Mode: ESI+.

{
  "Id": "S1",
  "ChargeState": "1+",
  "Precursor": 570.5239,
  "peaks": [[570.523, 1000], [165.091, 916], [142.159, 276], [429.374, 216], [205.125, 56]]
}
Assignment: Composition C38H68NO2+; not identified further. Likely class: Prenol lipids. Confidence 0.94. Eluted at 9.3 min.
Peak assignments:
- 142.159: C9H20N+
- 165.091: C10H13O2+
- 429.374: C29H49O2+
- 570.523: C38H68NO2+ precursor

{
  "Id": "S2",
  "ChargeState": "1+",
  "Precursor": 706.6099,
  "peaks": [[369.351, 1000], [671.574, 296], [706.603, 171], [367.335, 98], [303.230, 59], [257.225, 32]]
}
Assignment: Lipid CE 20:4;O (C47H76O3, [M+NH4]+); chains and positions are not fixed. Confidence 0.98. Eluted at 9.3 min.
Peak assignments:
- 303.230: C20H31O2+
- 367.335: C27H43+
- 369.351: C27H45+
- 671.574: C47H75O2+ (H2O + NH3 lost)

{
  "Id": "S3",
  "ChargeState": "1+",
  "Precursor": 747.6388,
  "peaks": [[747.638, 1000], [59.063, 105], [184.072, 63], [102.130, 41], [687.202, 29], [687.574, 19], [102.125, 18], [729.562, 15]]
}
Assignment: sphingomyelin; SM 37:0;O2; C42H87N2O6P; [M+H]+. Eluted at 9.3 min.

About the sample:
Species: Homo sapiens
Run details: material: plasma; clinical group: control
Title: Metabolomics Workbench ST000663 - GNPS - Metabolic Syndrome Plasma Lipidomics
